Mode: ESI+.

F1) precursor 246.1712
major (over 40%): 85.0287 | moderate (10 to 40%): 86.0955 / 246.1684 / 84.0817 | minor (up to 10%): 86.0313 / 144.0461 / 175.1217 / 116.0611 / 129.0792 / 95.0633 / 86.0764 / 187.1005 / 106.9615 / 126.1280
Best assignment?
The ion is C12H24NO4+. Confidence 0.95. tR 2.4 min.
Peak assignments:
- 84.0817 C5H10N+ loss of C7H14O4
- 85.0287 C4H5O2+ loss of C8H19NO2
- 86.0955 C5H12N+ loss of C7H12O4
- 126.1280 C8H16N+ loss of C4H8O4
- 246.1684 C12H24NO4+ precursor

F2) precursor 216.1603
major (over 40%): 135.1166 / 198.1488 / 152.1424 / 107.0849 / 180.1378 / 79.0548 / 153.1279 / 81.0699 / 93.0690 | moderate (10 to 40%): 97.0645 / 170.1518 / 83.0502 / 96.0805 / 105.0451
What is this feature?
Likely formula C11H21NO3 ([M+H]+, ion C11H22NO3+). Confidence 0.94. tR 2.6 min.
Chance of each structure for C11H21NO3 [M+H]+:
- 0.19 11-amino-11-oxoundecanoic acid, NC(=O)CCCCCCCCCC(=O)O (in silico)
- 0.03 11-amino-2-oxoundecanoic acid, NCCCCCCCCCC(=O)C(=O)O
- 0.78 none of these
Peak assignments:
- 79.0548 C6H7+ loss of C5H15NO3
- 81.0699 C6H9+ loss of C5H13NO3
- 83.0502 C5H7O+ loss of C6H15NO2
- 93.0690 C7H9+ loss of C4H13NO3
- 96.0805 C6H10N+ loss of C5H12O3
- 97.0645 C6H9O+ loss of C5H13NO2
- 107.0849 C8H11+ loss of C3H11NO3
- 135.1166 C10H15+ loss of CH7NO3
- 152.1424 C10H18N+ loss of CH2O2 + H2O
- 153.1279 C10H17O+ loss of CH5NO2
- 180.1378 C11H18NO+ loss of 2 H2O
- 198.1488 C11H20NO2+ loss of H2O

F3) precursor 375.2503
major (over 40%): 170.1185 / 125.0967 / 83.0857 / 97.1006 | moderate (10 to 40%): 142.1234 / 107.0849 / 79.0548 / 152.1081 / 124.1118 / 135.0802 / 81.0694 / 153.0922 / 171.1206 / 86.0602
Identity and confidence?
The ion is C18H35N2O6+. Class: Fatty Acyls. Confidence 0.93. tR 2.5 min.
Peak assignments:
- 79.0548 C6H7+
- 81.0694 C6H9+
- 83.0857 C6H11+
- 86.0602 C4H8NO+
- 97.1006 C7H13+
- 107.0849 C8H11+
- 124.1118 C8H14N+
- 125.0967 C8H13O+
- 135.0802 C9H11O+
- 142.1234 C8H16NO+
- 152.1081 C9H14NO+
- 153.0922 C9H13O2+
- 170.1185 C9H16NO2+

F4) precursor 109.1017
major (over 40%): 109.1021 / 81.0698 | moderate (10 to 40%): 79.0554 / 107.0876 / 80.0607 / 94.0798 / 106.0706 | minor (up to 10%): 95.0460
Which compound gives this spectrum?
The ion is C8H13+. Confidence 0.98. tR 2.5 min.
Peak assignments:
- 79.0554 C6H7+ loss of C2H6
- 81.0698 C6H9+ loss of C2H4
- 109.1021 C8H13+ precursor

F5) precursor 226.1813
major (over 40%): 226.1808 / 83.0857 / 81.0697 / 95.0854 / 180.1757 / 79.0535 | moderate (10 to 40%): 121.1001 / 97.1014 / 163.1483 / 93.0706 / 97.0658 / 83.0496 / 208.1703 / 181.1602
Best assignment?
Level 3: related to the [M+H-H2O]+ ion of Brassylic acid, O=C(O)CCCCCCCCCCCC(=O)O, with +HN -O (-0.9840 Da). That gives C13H24NO2+. Treat the relationship as a lead only. tR 2.8 min.
Peak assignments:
- 79.0535 C6H7+ loss of C7H17NO2
- 81.0697 C6H9+ loss of C7H15NO2
- 83.0496 C5H7O+ loss of C8H17NO
- 83.0857 C6H11+ loss of C7H13NO2
- 93.0706 C7H9+ loss of C6H15NO2
- 95.0854 C7H11+ loss of C6H13NO2
- 97.0658 C6H9O+ loss of C7H15NO
- 97.1014 C7H13+ loss of C6H11NO2
- 121.1001 C9H13+ loss of C4H11NO2
- 163.1483 C12H19+ loss of CH5NO2
- 180.1757 C12H22N+ loss of CH2O2
- 181.1602 C12H21O+ loss of CH3NO
- 208.1703 C13H22NO+ loss of H2O
- 226.1808 C13H24NO2+ precursor

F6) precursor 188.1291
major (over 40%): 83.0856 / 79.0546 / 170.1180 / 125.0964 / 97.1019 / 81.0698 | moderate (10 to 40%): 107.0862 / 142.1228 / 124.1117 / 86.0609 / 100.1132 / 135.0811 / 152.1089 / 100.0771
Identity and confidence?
Likely formula C9H17NO3 ([M+H]+, ion C9H18NO3+). Confidence 0.97. tR 2.5 min.
Chance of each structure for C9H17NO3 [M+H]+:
- 0.20 9-amino-9-oxononanoic acid, NC(=O)CCCCCCCC(=O)O
- 0.80 none of these
Peak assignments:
- 79.0546 C6H7+ loss of C3H11NO3
- 81.0698 C6H9+ loss of C3H9NO3
- 83.0856 C6H11+ loss of C3H7NO3
- 86.0609 C4H8NO+ loss of C5H10O2
- 97.1019 C7H13+ loss of C2H5NO3
- 100.0771 C5H10NO+ loss of C4H8O2
- 100.1132 C6H14N+ loss of C3H4O3
- 107.0862 C8H11+ loss of CH7NO3
- 124.1117 C8H14N+ loss of CH2O2 + H2O
- 125.0964 C8H13O+ loss of CH5NO2
- 135.0811 C9H11O+ loss of 2 H2O + NH3
- 142.1228 C8H16NO+ loss of CH2O2
- 152.1089 C9H14NO+ loss of 2 H2O
- 170.1180 C9H16NO2+ loss of H2O

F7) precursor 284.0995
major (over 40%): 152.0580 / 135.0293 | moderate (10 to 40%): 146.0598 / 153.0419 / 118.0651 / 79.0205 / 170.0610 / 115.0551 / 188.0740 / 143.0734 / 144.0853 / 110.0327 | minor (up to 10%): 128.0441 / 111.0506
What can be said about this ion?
Likely formula C10H13N5O5 ([M+H]+, ion C10H14N5O5+). Confidence 0.95. tR 0.6 min.
Chance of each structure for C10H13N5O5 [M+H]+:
- 0.22 Guanosine, Nc1nc2c(ncn2C2OC(CO)C(O)C2O)c(=O)[nH]1
- 0.14 7-beta-Ribofuranosylguanine, Nc1nc2ncn(C3OC(CO)C(O)C3O)c2c(=O)[nH]1
- 0.04 Nc1nc2c(ncn2C2(O)C(O)COC2CO)c(=O)[nH]1
- 0.60 none of these
Peak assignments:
- 118.0651 C8H8N+ loss of C2H6N4O5
- 128.0441 C4H6N3O2+ loss of C6H8N2O3
- 152.0580 C5H6N5O+ loss of C5H8O4
- 153.0419 C5H5N4O2+ loss of C5H9NO3

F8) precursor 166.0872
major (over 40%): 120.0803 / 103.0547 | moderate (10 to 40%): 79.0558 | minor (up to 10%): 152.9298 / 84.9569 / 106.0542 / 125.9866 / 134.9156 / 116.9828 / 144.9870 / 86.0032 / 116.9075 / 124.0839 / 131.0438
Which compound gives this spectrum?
Likely formula C9H11NO2 ([M+H]+, ion C9H12NO2+). Confidence 0.94. tR 1.3 min.
Chance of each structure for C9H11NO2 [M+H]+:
- 0.10 Atrolactamide, CC(O)(C(N)=O)c1ccccc1
- 0.08 Phenylalanine, NC(Cc1ccccc1)C(=O)O
- 0.82 none of these
Peak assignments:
- 79.0558 C6H7+ loss of C3H5NO2
- 103.0547 C8H7+ loss of CH5NO2
- 120.0803 C8H10N+ loss of CH2O2

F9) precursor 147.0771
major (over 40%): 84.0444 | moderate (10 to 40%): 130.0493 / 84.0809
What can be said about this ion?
[M+H]+ of Glutamine (C5H10N2O3); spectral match. NC(=O)CCC(N)C(=O)O No standard was run, so an isomer is possible. tR 0.4 min.
Peak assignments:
- 84.0444 C4H6NO+ loss of CH5NO2
- 130.0493 C5H8NO3+ loss of NH3

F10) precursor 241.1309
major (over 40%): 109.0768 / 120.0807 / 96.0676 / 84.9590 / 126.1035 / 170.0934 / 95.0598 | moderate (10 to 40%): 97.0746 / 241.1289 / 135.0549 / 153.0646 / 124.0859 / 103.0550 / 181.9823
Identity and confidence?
Likely formula C10H16N4O3 ([M+H]+, ion C10H17N4O3+). Confidence 0.93. tR 0.4 min.
Chance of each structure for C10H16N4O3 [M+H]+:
- 0.29 Anserine, Cn1cncc1CC(NC(=O)CCN)C(=O)O
- 0.07 CC(N)C(=O)NC(Cc1cncn1C)C(=O)O
- 0.64 none of these
Peak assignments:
- 95.0598 C5H7N2+ loss of C5H10N2O3
- 97.0746 C5H9N2+ loss of C5H8N2O3
- 103.0550 C8H7+ loss of C2H10N4O3
- 109.0768 C6H9N2+ loss of C4H8N2O3
- 120.0807 C8H10N+ loss of C2H7N3O3
- 124.0859 C6H10N3+ loss of C4H7NO3
- 126.1035 C6H12N3+ loss of C4H5NO3
- 135.0549 C7H7N2O+ loss of C3H10N2O2
- 153.0646 C7H9N2O2+ loss of C3H8N2O
- 170.0934 C7H12N3O2+ loss of C3H5NO
- 241.1289 C10H17N4O3+ precursor

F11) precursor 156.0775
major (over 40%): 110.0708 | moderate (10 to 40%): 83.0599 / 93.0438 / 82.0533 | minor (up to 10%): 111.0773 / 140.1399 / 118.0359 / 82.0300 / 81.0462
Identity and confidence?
histidine, NC(Cc1c[nH]cn1)C(=O)O; C6H9N3O2, [M+H]+. No standard was run. Class: Carboxylic acids and derivatives. Confidence 0.91. tR 0.3 min.
Chance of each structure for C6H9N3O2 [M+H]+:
- 0.91 histidine, NC(Cc1c[nH]cn1)C(=O)O
- 0.09 none of these
Peak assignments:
- 81.0462 C4H5N2+ loss of C2H5NO2
- 82.0300 C4H4NO+ loss of C2H6N2O
- 83.0599 C4H7N2+ loss of C2H3NO2
- 93.0438 C5H5N2+ loss of CH5NO2
- 110.0708 C5H8N3+ histidine immonium

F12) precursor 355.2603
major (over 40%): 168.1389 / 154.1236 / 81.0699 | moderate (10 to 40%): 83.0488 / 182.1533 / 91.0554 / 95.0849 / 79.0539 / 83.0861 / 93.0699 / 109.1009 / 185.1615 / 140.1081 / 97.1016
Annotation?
The ion is C19H35N2O4+. Confidence 0.99. tR 2.7 min.
Peak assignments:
- 79.0539 C6H7+
- 81.0699 C6H9+
- 83.0488 C5H7O+
- 83.0861 C6H11+
- 91.0554 C7H7+
- 93.0699 C7H9+
- 95.0849 C7H11+
- 97.1016 C7H13+
- 109.1009 C8H13+
- 140.1081 C8H14NO+
- 154.1236 C9H16NO+
- 168.1389 C10H18NO+ loss of C9H17NO3
- 182.1533 C11H20NO+ loss of C8H15NO3

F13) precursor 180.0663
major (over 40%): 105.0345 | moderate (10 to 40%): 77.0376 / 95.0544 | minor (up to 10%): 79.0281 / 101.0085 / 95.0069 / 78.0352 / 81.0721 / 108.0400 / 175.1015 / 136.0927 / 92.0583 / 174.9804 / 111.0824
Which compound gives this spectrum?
The ion is C9H10NO3+. Confidence 0.95. tR 2.4 min.
Peak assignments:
- 77.0376 C6H5+ loss of C3H5NO3
- 78.0352 C5H4N+ loss of C4H6O3
- 105.0345 C7H5O+ loss of C2H5NO2

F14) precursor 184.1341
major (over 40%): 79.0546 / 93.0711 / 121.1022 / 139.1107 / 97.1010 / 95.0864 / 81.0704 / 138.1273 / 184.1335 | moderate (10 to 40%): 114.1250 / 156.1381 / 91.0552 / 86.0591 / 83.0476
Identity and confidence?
The ion is C10H18NO2+. Confidence 1.00. tR 2.5 min.
Peak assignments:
- 79.0546 C6H7+ loss of C4H11NO2
- 81.0704 C6H9+ loss of C4H9NO2
- 83.0476 C5H7O+ loss of C5H11NO
- 86.0591 C4H8NO+ loss of C6H10O
- 91.0552 C7H7+ loss of C3H11NO2
- 93.0711 C7H9+ loss of C3H9NO2
- 95.0864 C7H11+ loss of C3H7NO2
- 97.1010 C7H13+ loss of C3H5NO2
- 121.1022 C9H13+ loss of CH5NO2
- 138.1273 C9H16N+ loss of CH2O2
- 139.1107 C9H15O+ loss of CH3NO
- 156.1381 C9H18NO+ loss of CO
- 184.1335 C10H18NO2+ precursor

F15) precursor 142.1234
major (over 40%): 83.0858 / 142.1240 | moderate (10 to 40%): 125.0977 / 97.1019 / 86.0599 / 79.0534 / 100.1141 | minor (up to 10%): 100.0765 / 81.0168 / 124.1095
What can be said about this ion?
The ion is C8H16NO+. Confidence 1.00. tR 2.5 min.
Peak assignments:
- 79.0534 C6H7+ loss of C2H9NO
- 83.0858 C6H11+ loss of C2H5NO
- 86.0599 C4H8NO+ loss of C4H8
- 97.1019 C7H13+ loss of CH3NO
- 100.0765 C5H10NO+ loss of C3H6
- 100.1141 C6H14N+ loss of C2H2O
- 125.0977 C8H13O+ loss of NH3
- 142.1240 C8H16NO+ precursor

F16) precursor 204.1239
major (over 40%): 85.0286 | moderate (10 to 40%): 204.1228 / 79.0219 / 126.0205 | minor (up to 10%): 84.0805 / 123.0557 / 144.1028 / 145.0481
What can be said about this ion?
The ion is C9H18NO4+. Confidence 1.00. tR 0.4 min.
Peak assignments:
- 84.0805 C5H10N+ loss of C4H8O4
- 85.0286 C4H5O2+ loss of C5H13NO2
- 144.1028 C7H14NO2+ loss of C2H4O2
- 145.0481 C6H9O4+ loss of C3H9N
- 204.1228 C9H18NO4+ precursor

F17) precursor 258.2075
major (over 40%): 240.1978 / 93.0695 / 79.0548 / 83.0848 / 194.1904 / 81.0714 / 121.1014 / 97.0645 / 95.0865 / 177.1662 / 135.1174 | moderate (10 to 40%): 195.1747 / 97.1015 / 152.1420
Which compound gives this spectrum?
Likely formula C14H27NO3 ([M+H]+, ion C14H28NO3+). Confidence 0.97. tR 3.0 min.
Chance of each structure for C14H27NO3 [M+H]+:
- 0.15 14-amino-14-oxotetradecanoic acid, NC(=O)CCCCCCCCCCCCC(=O)O (in silico)
- 0.85 none of these
Peak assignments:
- 79.0548 C6H7+ loss of C8H21NO3
- 81.0714 C6H9+ loss of C8H19NO3
- 83.0848 C6H11+ loss of C8H17NO3
- 93.0695 C7H9+ loss of C7H19NO3
- 95.0865 C7H11+ loss of C7H17NO3
- 97.0645 C6H9O+ loss of C8H19NO2
- 97.1015 C7H13+ loss of C7H15NO3
- 121.1014 C9H13+ loss of C5H15NO3
- 135.1174 C10H15+ loss of C4H13NO3
- 152.1420 C10H18N+ loss of C4H10O3
- 177.1662 C13H21+ loss of CH7NO3
- 194.1904 C13H24N+ loss of CH2O2 + H2O
- 195.1747 C13H23O+ loss of CH5NO2
- 240.1978 C14H26NO2+ loss of H2O

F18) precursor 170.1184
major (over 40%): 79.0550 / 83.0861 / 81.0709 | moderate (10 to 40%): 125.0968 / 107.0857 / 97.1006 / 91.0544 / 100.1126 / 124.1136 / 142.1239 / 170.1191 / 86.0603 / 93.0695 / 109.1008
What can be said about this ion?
The ion is C9H16NO2+. Confidence 1.00. tR 2.5 min.
Peak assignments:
- 79.0550 C6H7+ loss of C3H9NO2
- 81.0709 C6H9+ loss of C3H7NO2
- 83.0861 C6H11+ loss of C3H5NO2
- 86.0603 C4H8NO+ loss of C5H8O
- 91.0544 C7H7+ loss of C2H9NO2
- 93.0695 C7H9+ loss of C2H7NO2
- 97.1006 C7H13+ loss of C2H3NO2
- 100.1126 C6H14N+ loss of C3H2O2
- 107.0857 C8H11+ loss of CH5NO2
- 109.1008 C8H13+ loss of CH3NO2
- 124.1136 C8H14N+ loss of CH2O2
- 125.0968 C8H13O+ loss of CH3NO
- 142.1239 C8H16NO+ loss of CO
- 170.1191 C9H16NO2+ precursor

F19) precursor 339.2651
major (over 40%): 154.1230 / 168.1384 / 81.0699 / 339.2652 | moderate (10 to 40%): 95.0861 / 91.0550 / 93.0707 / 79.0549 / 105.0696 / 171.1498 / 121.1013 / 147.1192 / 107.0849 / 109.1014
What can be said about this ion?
Tentative composition C19H35N2O3+. Confidence 0.63. tR 2.9 min.
Peak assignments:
- 79.0549 C6H7+
- 81.0699 C6H9+
- 91.0550 C7H7+
- 93.0707 C7H9+
- 95.0861 C7H11+
- 105.0696 C8H9+
- 107.0849 C8H11+
- 109.1014 C8H13+
- 121.1013 C9H13+
- 154.1230 C9H16NO+ loss of C10H19NO2
- 168.1384 C10H18NO+ loss of C9H17NO2
- 171.1498 C9H19N2O+ loss of C10H16O2
- 339.2652 C19H35N2O3+ precursor

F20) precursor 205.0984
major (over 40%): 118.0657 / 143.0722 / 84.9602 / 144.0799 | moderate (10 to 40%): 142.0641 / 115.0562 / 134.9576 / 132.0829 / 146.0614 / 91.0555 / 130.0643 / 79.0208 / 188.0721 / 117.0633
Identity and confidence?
The ion is C11H13N2O2+. Confidence 0.92. tR 1.0 min.
Chance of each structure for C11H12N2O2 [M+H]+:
- 0.21 Tryptophan, NC(Cc1c[nH]c2ccccc12)C(=O)O
- 0.79 none of these
Peak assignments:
- 91.0555 C7H7+ loss of C4H6N2O2
- 115.0562 C9H7+ loss of C2H6N2O2
- 118.0657 C8H8N+ loss of C3H5NO2
- 130.0643 C9H8N+ loss of C2H5NO2
- 132.0829 C9H10N+ loss of C2H3NO2
- 142.0641 C10H8N+ loss of CH5NO2
- 144.0799 C10H10N+ loss of CH3NO2
- 146.0614 C9H8NO+ loss of C2H5NO
- 188.0721 C11H10NO2+ loss of NH3

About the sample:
Sample origin: Mus musculus
Mass spectrometer: maXis
Preparation in this study: Tissue homogenized with a bead in 50% methanol (aqueous), then 3:1 dichloromethane:methanol (organic). Kinetex C8 column, water/acetonitrile with 0.1% formic acid, maXis Impact HD QTOF, positive mode, data-dependent MS/MS.
Run details: material: footpad tissue
Data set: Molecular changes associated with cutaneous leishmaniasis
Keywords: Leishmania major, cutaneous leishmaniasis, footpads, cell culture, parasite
